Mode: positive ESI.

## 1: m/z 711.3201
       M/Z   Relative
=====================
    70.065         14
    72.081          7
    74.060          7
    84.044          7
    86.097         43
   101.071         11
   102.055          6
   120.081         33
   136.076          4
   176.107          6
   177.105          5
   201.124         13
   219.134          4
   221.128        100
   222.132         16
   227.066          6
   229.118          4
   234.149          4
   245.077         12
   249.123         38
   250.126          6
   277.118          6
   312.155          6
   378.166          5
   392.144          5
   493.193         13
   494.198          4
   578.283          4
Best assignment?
Ion C31H47N6O13+, likely [M+H]+ of C31H46N6O13; structure open. Likely class: Carboxylic acids and derivatives. Confidence 0.96. RT 132 s.
Annotated peaks: 378.166 C18H24N3O6+; 312.155 C14H22N3O5+; 249.123 C13H17N2O3+; 234.149 C14H20NO2+; 229.118 C10H17N2O4+; 221.128 C12H17N2O2+; 201.124 C9H17N2O3+; 176.107 C11H14NO+; 136.076 C8H10NO+; 120.081 C8H10N+; 102.055 C4H8NO2+; 101.071 C4H9N2O+; 86.097 C5H12N+; 84.044 C4H6NO+; 74.060 C3H8NO+; 72.081 C4H10N+; 70.065 C4H8N+

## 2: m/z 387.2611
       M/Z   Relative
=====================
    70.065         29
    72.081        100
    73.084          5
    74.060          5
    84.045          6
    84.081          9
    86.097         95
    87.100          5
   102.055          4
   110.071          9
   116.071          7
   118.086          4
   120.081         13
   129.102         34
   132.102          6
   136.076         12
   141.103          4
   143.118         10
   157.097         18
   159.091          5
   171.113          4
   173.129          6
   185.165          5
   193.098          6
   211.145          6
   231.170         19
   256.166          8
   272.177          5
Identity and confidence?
Ion C18H35N4O5+, likely [M+H]+ of C18H34N4O5; structure open. Likely class: Polypeptides. Confidence 0.96. RT 139 s.
Structure candidates for C18H34N4O5 [M+H]+, most likely first: 0.08 CCC(C)C(NC(=O)C(NC(=O)C(NC(=O)CN)C(C)C)C(C)C)C(=O)O (in silico); 0.03 CC(C)CC(NC(=O)C(NC(=O)C(NC(=O)CN)C(C)C)C(C)C)C(=O)O (in silico); 0.89 not listed
Annotated peaks: 272.177 C16H22N3O+; 256.166 C12H22N3O3+; 231.170 C11H23N2O3+; 211.145 C11H19N2O2+; 193.098 C10H13N2O2+; 185.165 C10H21N2O+; 173.129 C8H17N2O2+; 171.113 C8H15N2O2+; 159.091 C10H11N2+; 157.097 C7H13N2O2+; 143.118 C7H15N2O+; 141.103 C7H13N2O+; 136.076 C8H10NO+; 132.102 C6H14NO2+; 129.102 C6H13N2O+; 120.081 C8H10N+; 116.071 C5H10NO2+; 110.071 C5H8N3+; 86.097 C5H12N+; 84.081 C5H10N+; 84.045 C4H6NO+; 74.060 C3H8NO+; 72.081 C4H10N+; 70.065 C4H8N+

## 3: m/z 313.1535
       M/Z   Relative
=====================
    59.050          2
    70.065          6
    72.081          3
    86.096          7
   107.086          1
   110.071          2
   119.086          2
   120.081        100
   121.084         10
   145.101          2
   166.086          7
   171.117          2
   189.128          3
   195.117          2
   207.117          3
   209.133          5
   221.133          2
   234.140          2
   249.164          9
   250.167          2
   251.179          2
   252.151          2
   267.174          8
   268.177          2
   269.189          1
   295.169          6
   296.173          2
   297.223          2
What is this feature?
[M+H]+ of C18H20N2O3: Phe-Phe, NC(Cc1ccccc1)C(=O)NC(Cc1ccccc1)C(=O)O, or an isomer much like it. Confidence 0.99. RT 149 s.
Structure candidates for C18H20N2O3 [M+H]+, most likely first: 0.99 Phe-Phe, NC(Cc1ccccc1)C(=O)NC(Cc1ccccc1)C(=O)O; 0.01 not listed
Annotated peaks: 209.133 C16H17+; 166.086 C9H12NO2+; 120.081 C8H10N+; 86.096 C5H12N+; 70.065 C4H8N+

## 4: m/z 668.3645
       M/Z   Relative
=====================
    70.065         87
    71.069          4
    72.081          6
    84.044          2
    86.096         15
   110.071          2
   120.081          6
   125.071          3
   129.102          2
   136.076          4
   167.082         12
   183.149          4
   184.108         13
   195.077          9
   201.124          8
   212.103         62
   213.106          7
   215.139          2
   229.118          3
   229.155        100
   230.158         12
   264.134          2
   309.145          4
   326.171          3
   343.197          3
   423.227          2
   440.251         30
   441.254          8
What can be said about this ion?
Ion C30H50N7O10+, likely [M+H]+ of C30H49N7O10; structure open. Confidence 0.98. RT 152 s.
Annotated peaks: 229.155 C11H21N2O3+; 212.103 C9H14N3O3+; 201.124 C9H17N2O3+; 195.077 C9H11N2O3+; 184.108 C8H14N3O2+; 183.149 C10H19N2O+; 167.082 C8H11N2O2+; 136.076 C8H10NO+; 120.081 C8H10N+; 86.096 C5H12N+; 72.081 C4H10N+; 70.065 C4H8N+

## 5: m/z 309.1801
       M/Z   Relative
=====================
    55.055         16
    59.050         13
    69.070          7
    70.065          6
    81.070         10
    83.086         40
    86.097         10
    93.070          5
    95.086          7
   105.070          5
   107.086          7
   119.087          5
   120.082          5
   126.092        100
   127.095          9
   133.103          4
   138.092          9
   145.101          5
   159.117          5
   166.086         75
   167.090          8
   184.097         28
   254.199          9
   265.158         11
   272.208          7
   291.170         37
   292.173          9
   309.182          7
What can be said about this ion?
Best formula C16H24N2O4 as [M+H]+; not identified further. RT 172 s.
Annotated peaks: 309.182 C16H25N2O4+ precursor; 291.170 C16H23N2O3+ (H2O lost); 184.097 C9H14NO3+; 166.086 C9H12NO2+; 159.117 C12H15+; 145.101 C11H13+; 138.092 C8H12NO+; 126.092 C7H12NO+; 107.086 C8H11+; 105.070 C8H9+; 95.086 C7H11+; 93.070 C7H9+; 86.097 C5H12N+; 83.086 C6H11+; 81.070 C6H9+; 70.065 C4H8N+; 69.070 C5H9+; 59.050 C3H7O+; 55.055 C4H7+

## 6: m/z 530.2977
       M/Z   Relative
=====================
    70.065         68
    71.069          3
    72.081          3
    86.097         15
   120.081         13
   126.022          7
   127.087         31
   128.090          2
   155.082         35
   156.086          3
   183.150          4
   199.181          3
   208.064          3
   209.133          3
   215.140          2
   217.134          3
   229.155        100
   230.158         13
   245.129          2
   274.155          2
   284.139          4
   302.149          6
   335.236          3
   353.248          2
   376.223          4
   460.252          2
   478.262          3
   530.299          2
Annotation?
Ion C27H40N5O6+, likely [M+H]+ of C27H39N5O6; structure open. Likely class: Polypeptides. Confidence 0.98. RT 174 s.
Structure candidates for C27H39N5O6 [M+H]+, most likely first: 0.49 CCC(C)C(NC(=O)C1CCCN1C(=O)C(Cc1ccccc1)NC(=O)C1CCCN1C(=O)CN)C(=O)O; 0.21 CC(C)CC(NC(=O)C1CCCN1C(=O)C(Cc1ccccc1)NC(=O)C1CCCN1C(=O)CN)C(=O)O; 0.30 not listed
Annotated peaks: 530.299 C27H40N5O6+ precursor; 376.223 C20H30N3O4+; 302.149 C16H20N3O3+; 229.155 C11H21N2O3+; 155.082 C7H11N2O2+; 127.087 C6H11N2O+; 120.081 C8H10N+; 86.097 C5H12N+; 70.065 C4H8N+

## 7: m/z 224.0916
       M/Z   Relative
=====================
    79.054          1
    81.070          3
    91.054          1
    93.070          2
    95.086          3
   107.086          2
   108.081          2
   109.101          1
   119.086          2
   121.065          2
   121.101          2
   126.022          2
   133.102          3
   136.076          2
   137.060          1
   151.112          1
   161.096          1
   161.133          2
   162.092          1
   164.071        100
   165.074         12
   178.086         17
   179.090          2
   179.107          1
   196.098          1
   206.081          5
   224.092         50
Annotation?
Composition C11H14NO4+; not identified further. Confidence 1.00. RT 182 s.
Annotated peaks: 224.092 C11H14NO4+ precursor; 206.081 C11H12NO3+ (H2O lost); 178.086 C10H12NO2+ (CH2O2 lost); 164.071 C9H10NO2+ (C2H4O2 lost)

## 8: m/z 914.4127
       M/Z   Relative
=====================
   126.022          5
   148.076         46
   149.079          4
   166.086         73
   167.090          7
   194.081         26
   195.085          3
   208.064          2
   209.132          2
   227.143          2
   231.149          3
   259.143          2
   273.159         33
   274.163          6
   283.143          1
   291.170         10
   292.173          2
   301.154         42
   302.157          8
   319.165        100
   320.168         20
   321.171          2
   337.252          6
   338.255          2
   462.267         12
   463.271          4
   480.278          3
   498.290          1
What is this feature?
Unknown. RT 183 s.

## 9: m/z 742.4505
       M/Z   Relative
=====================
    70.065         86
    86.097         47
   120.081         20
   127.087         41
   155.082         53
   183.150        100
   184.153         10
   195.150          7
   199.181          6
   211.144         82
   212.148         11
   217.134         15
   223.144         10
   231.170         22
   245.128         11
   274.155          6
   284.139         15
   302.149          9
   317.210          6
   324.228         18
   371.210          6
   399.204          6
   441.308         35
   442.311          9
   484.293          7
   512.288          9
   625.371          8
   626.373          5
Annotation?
Ion C38H60N7O8+, likely [M+H]+ of C38H59N7O8; structure open. Likely class: Polypeptides. Confidence 0.99. RT 205 s.
Structure candidates for C38H59N7O8 [M+H]+, most likely first: 0.48 CCC(C)C(NC(=O)C(NC(=O)C1CCCN1C(=O)C(Cc1ccccc1)NC(=O)C1CCCN1C(=O)CN)C(C)CC)C(=O)NC(C(=O)O)C(C)C; 0.12 CCC(C)C(NC(=O)C1CCCN1C(=O)C(Cc1ccccc1)NC(=O)C1CCCN1C(=O)CN)C(=O)NC(CC(C)C)C(=O)NC(C(=O)O)C(C)C; 0.40 not listed
Annotated peaks: 512.288 C27H38N5O5+; 441.308 C22H41N4O5+; 324.228 C17H30N3O3+; 302.149 C16H20N3O3+; 284.139 C16H18N3O2+; 274.155 C15H20N3O2+; 245.128 C14H17N2O2+; 231.170 C11H23N2O3+; 223.144 C12H19N2O2+; 217.134 C13H17N2O+; 211.144 C11H19N2O2+; 199.181 C11H23N2O+; 195.150 C11H19N2O+; 183.150 C10H19N2O+; 155.082 C7H11N2O2+; 127.087 C6H11N2O+; 120.081 C8H10N+; 86.097 C5H12N+; 70.065 C4H8N+

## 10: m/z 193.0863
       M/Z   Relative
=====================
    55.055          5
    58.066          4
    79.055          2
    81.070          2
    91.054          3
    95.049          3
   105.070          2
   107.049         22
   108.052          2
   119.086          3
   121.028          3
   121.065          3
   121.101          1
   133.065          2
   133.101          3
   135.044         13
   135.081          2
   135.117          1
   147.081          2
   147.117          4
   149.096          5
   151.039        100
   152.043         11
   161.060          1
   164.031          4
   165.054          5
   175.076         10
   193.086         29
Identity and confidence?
Composition C11H13O3+; not identified further. Confidence 1.00. RT 206 s.
Annotated peaks: 193.086 C11H13O3+ precursor; 175.076 C11H11O2+ (H2O lost); 165.054 C9H9O3+ (C2H4 lost); 151.039 C8H7O3+ (C3H6 lost); 149.096 C10H13O+ (CO2 lost); 135.044 C8H7O2+ (C3H6O lost); 107.049 C7H7O+ (C4H6O2 lost); 55.055 C4H7+

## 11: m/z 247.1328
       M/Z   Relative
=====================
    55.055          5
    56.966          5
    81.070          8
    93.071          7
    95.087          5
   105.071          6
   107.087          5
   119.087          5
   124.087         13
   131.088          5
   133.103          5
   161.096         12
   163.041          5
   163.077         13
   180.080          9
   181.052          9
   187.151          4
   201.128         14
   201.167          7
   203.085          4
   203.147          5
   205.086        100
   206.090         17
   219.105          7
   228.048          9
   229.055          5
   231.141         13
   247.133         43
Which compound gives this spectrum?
Composition C15H19O3+; not identified further. Confidence 1.00. RT 208 s.
Annotated peaks: 247.133 C15H19O3+ precursor; 205.086 C12H13O3+ (C3H6 lost); 201.128 C14H17O+ (CH2O2 lost); 161.096 C11H13O+ (C4H6O2 lost); 107.087 C8H11+; 105.071 C8H9+; 95.087 C7H11+; 93.071 C7H9+; 81.070 C6H9+; 55.055 C4H7+

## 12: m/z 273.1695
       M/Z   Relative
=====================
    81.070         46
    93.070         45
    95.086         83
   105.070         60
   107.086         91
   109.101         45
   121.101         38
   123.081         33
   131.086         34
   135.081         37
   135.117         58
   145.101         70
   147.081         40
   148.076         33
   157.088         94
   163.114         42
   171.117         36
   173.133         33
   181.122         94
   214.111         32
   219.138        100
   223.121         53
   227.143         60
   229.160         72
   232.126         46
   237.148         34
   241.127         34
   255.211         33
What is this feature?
Composition C14H25O5+; not identified further. Another ion of the same compound would help confirm this. Confidence 0.94. RT 214 s.
Annotated peaks: 237.148 C14H21O3+ (2 H2O lost); 219.138 C14H19O2+ (3 H2O lost); 181.122 C11H17O2+ (C3H8O3 lost); 173.133 C13H17+; 171.117 C13H15+; 147.081 C10H11O+; 145.101 C11H13+; 135.117 C10H15+; 135.081 C9H11O+; 131.086 C10H11+; 123.081 C8H11O+; 121.101 C9H13+; 109.101 C8H13+; 107.086 C8H11+; 105.070 C8H9+; 95.086 C7H11+; 93.070 C7H9+; 81.070 C6H9+

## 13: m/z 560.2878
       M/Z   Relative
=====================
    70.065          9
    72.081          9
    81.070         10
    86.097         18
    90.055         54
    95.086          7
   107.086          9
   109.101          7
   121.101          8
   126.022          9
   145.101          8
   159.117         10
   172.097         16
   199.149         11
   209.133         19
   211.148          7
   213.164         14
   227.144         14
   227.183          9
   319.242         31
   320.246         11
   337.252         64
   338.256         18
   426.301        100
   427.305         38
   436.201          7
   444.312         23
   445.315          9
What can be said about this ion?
Ion C27H46NO9S+, likely [M+H]+ of C27H45NO9S; structure open. Likely class: Steroids and steroid derivatives. Confidence 0.98. RT 216 s.
Annotated peaks: 444.312 C24H46NO4S+; 436.201 C19H34NO8S+; 426.301 C24H44NO3S+; 337.252 C24H33O+; 319.242 C24H31+; 227.183 C14H27S+; 227.144 C16H19O+; 213.164 C16H21+; 211.148 C16H19+; 209.133 C16H17+; 199.149 C15H19+; 172.097 C8H14NO3+; 159.117 C12H15+; 145.101 C11H13+; 126.022 C2H8NO3S+; 121.101 C9H13+; 109.101 C8H13+; 107.086 C8H11+; 95.086 C7H11+; 90.055 C3H8NO2+; 86.097 C5H12N+; 81.070 C6H9+; 72.081 C4H10N+; 70.065 C4H8N+

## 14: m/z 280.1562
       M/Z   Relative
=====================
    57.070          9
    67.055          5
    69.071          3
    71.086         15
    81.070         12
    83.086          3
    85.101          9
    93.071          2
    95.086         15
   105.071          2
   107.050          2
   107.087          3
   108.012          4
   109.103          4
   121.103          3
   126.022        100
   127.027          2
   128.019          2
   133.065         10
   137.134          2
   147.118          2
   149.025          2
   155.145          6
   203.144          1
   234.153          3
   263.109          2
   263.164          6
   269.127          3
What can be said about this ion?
Ion C12H26NO4S+, likely [M+H]+ of C12H25NO4S; structure open. Likely class: Fatty Acyls. Confidence 0.95. RT 226 s.
Annotated peaks: 133.065 C9H9O+; 126.022 C2H8NO3S+; 95.086 C7H11+; 85.101 C6H13+; 81.070 C6H9+; 71.086 C5H11+; 67.055 C5H7+; 57.070 C4H9+

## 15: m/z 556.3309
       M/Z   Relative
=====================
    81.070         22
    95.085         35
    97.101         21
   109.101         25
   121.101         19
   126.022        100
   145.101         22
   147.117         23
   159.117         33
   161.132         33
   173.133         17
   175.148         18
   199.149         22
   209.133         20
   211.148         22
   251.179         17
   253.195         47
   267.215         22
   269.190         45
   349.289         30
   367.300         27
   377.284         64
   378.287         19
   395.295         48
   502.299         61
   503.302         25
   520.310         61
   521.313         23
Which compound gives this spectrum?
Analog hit: a known compound | CC(C=CC(=O)NCCS(=O)(=O)O)C1CCC2C3C(O)C(O)C4CC(O)CCC4(C)C3CCC12C | [M+H]+ | delta +42.0470 | +C3H6. Ion C29H50NO7S+, neutral C29H49NO7S. The scaffold is a hypothesis. RT 230 s.
Annotated peaks: 520.310 C29H46NO5S+ (2 H2O lost); 502.299 C29H44NO4S+ (3 H2O lost); 395.295 C27H39O2+; 377.284 C27H37O+; 367.300 C26H39O+; 349.289 C26H37+; 269.190 C19H25O+; 267.215 C17H31S+; 253.195 C19H25+; 251.179 C19H23+; 211.148 C16H19+; 209.133 C16H17+; 199.149 C15H19+; 175.148 C13H19+; 173.133 C13H17+; 161.132 C12H17+; 159.117 C12H15+; 147.117 C11H15+; 145.101 C11H13+; 126.022 C2H8NO3S+

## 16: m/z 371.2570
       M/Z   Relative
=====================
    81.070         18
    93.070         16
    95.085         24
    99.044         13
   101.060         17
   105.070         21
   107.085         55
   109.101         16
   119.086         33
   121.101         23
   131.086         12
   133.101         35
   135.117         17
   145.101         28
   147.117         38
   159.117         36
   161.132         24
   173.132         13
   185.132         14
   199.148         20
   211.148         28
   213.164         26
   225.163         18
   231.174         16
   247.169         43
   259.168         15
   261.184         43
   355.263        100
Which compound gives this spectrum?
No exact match. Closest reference: 6a,12a-Dihydroxylithocholic acid, CC(CCC(=O)O)C1CCC2C3CC(O)C4CC(O)CCC4(C)C3CC(O)C12C ([M+H-2H2O]+ 373.2737), shifted by -2.0157 (-H2). Ion formula C24H35O3+. The formula is firmer than the structure. RT 233 s.
Annotated peaks: 261.184 C17H25O2+; 259.168 C17H23O2+; 247.169 C16H23O2+; 231.174 C16H23O+; 225.163 C17H21+; 213.164 C16H21+; 211.148 C16H19+; 199.148 C15H19+; 185.132 C14H17+; 173.132 C13H17+; 161.132 C12H17+; 159.117 C12H15+; 147.117 C11H15+; 145.101 C11H13+; 135.117 C10H15+; 133.101 C10H13+; 131.086 C10H11+; 121.101 C9H13+; 119.086 C9H11+; 109.101 C8H13+; 107.085 C8H11+; 105.070 C8H9+; 95.085 C7H11+; 93.070 C7H9+

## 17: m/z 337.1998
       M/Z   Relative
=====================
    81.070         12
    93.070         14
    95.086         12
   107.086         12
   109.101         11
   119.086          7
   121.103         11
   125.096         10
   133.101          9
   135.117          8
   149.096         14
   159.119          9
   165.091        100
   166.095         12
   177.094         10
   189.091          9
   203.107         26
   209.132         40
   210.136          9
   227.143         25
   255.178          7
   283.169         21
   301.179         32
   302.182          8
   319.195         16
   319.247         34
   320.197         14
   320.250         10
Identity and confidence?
Ion C19H29O5+, likely [M+H]+ of C19H28O5; structure open. Confidence 0.90. RT 262 s.
Annotated peaks: 301.179 C19H25O3+ (2 H2O lost); 283.169 C19H23O2+ (3 H2O lost); 227.143 C16H19O+; 209.132 C16H17+; 203.107 C13H15O2+; 189.091 C12H13O2+; 165.091 C10H13O2+; 149.096 C10H13O+; 135.117 C10H15+; 133.101 C10H13+; 125.096 C8H13O+; 119.086 C9H11+; 109.101 C8H13+; 107.086 C8H11+; 95.086 C7H11+; 93.070 C7H9+; 81.070 C6H9+

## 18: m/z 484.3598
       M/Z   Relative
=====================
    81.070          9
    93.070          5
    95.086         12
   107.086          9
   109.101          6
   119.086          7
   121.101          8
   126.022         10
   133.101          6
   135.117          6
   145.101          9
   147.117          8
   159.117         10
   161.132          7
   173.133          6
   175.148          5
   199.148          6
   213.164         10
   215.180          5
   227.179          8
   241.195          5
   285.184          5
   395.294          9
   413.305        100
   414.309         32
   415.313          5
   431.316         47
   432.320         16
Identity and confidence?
Ion C27H50NO6+, likely [M+NH4]+ of C27H46O6; structure open. Likely class: Steroids and steroid derivatives. Confidence 0.96. RT 265 s.
Structure candidates for C27H46O6 [M+NH4]+, most likely first: 0.13 CC(CCC(O)C(C)C(=O)O)C1CCC2C3C(O)CC4CC(O)CCC4(C)C3CC(O)C12C; 0.11 CC(CCCC(C)(O)C(=O)O)C1CCC2C3C(O)CC4CC(O)CCC4(C)C3CC(O)C12C; 0.03 CC(CCC(O)C(C)C(=O)O)C1C(O)CC2C3C(O)CC4CC(O)CCC4(C)C3CCC21C; 0.73 not listed
Annotated peaks: 431.316 C27H43O4+ (2 H2O + NH3 lost); 413.305 C27H41O3+ (H9NO3 lost); 395.294 C27H39O2+ (H11NO4 lost); 241.195 C18H25+; 227.179 C17H23+; 215.180 C16H23+; 213.164 C16H21+; 199.148 C15H19+; 175.148 C13H19+; 173.133 C13H17+; 161.132 C12H17+; 159.117 C12H15+; 147.117 C11H15+; 145.101 C11H13+; 135.117 C10H15+; 133.101 C10H13+; 121.101 C9H13+; 119.086 C9H11+; 109.101 C8H13+; 107.086 C8H11+; 95.086 C7H11+; 93.070 C7H9+; 81.070 C6H9+

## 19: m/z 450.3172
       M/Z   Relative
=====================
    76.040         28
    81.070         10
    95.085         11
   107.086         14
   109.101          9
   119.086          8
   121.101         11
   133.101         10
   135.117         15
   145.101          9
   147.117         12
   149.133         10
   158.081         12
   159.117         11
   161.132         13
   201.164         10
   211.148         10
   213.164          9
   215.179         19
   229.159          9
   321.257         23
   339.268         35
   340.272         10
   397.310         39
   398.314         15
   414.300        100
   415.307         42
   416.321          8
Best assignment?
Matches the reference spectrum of Glycoursodeoxycholic acid. Formula C26H43NO5, ion [M+H]+, structure CC(CCC(=O)NCC(=O)O)C1CCC2C3C(O)CC4CC(O)CCC4(C)C3CCC12C. Alternative with the same formula: glycodeoxycholic acid (CC(CCC(=O)NCC(=O)O)C1CCC2C3CCC4CC(O)CCC4(C)C3CC(O)C12C). RT 272 s.
Annotated peaks: 414.300 C26H40NO3+ (2 H2O lost); 339.268 C24H35O+; 321.257 C24H33+; 229.159 C16H21O+; 215.179 C16H23+; 213.164 C16H21+; 211.148 C16H19+; 201.164 C15H21+; 161.132 C12H17+; 159.117 C12H15+; 158.081 C7H12NO3+; 149.133 C11H17+; 147.117 C11H15+; 145.101 C11H13+; 135.117 C10H15+; 133.101 C10H13+; 121.101 C9H13+; 119.086 C9H11+; 109.101 C8H13+; 107.086 C8H11+; 95.085 C7H11+; 81.070 C6H9+; 76.040 C2H6NO2+

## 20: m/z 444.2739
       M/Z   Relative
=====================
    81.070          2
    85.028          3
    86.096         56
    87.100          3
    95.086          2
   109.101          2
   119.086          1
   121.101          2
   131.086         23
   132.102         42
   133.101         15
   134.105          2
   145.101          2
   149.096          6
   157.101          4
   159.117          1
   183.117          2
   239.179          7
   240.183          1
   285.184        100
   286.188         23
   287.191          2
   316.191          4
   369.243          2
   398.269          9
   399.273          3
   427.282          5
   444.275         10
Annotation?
Ion C26H38NO5+, likely [M+H]+ of C26H37NO5; structure open. Likely class: Prenol lipids. Confidence 0.86. RT 288 s.
Structure candidates for C26H37NO5 [M+H]+, most likely first: 0.10 CCC(C)C(NC(=O)C(C)c1ccc2c(c1)CCC1C(C)(C(=O)O)CCCC21C)C(=O)O (in silico); 0.90 not listed
Annotated peaks: 444.275 C26H38NO5+ precursor; 398.269 C25H36NO3+ (CH2O2 lost); 316.191 C19H26NO3+; 285.184 C19H25O2+; 239.179 C18H23+; 149.096 C10H13O+; 133.101 C10H13+; 132.102 C6H14NO2+; 131.086 C10H11+; 86.096 C5H12N+

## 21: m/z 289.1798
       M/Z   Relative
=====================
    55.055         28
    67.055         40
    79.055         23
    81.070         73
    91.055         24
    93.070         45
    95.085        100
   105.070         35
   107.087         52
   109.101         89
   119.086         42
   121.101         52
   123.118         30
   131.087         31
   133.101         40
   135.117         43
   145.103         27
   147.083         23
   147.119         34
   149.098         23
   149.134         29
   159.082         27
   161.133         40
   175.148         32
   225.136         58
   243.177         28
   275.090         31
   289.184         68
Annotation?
Composition C18H25O3+; not identified further. Confidence 0.95. RT 300 s.
Annotated peaks: 175.148 C13H19+; 161.133 C12H17+; 135.117 C10H15+; 133.101 C10H13+; 121.101 C9H13+; 119.086 C9H11+; 109.101 C8H13+; 107.087 C8H11+; 105.070 C8H9+; 95.085 C7H11+; 93.070 C7H9+; 91.055 C7H7+; 81.070 C6H9+; 79.055 C6H7+; 67.055 C5H7+; 55.055 C4H7+

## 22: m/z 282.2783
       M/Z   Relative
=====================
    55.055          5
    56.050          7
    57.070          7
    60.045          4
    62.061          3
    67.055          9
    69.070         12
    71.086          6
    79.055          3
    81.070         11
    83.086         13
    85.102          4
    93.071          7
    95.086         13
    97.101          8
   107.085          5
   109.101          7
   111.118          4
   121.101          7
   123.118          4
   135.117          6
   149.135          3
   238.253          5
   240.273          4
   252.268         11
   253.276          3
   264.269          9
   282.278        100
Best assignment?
Composition C18H36NO+; not identified further. May be an in-source fragment. Confidence 1.00. RT 300 s.
Annotated peaks: 282.278 C18H36NO+ precursor; 264.269 C18H34N+ (H2O lost); 252.268 C17H34N+ (CH2O lost); 238.253 C16H32N+ (C2H4O lost); 135.117 C10H15+; 123.118 C9H15+; 121.101 C9H13+; 111.118 C8H15+; 109.101 C8H13+; 107.085 C8H11+; 97.101 C7H13+; 95.086 C7H11+; 93.071 C7H9+; 85.102 C6H13+; 83.086 C6H11+; 81.070 C6H9+; 79.055 C6H7+; 71.086 C5H11+; 69.070 C5H9+; 67.055 C5H7+; 62.061 C2H8NO+; 60.045 C2H6NO+; 57.070 C4H9+; 56.050 C3H6N+; 55.055 C4H7+

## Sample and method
Species: Mus musculus
Instrument: Q-Exactive
Preparation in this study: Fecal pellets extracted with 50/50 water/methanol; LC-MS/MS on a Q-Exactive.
Run details: material: feces; dose: 6 weeks; treatment: room air control; latitude and longitude as deposited: 32.84 N, 117.26 W; genotype: LDLR knockout; time: collection 2; cage: 7; extract: 50/50 water/methanol; setting: On counter; medium: high-fat diet
Project: Mouse Fecal Metabolites
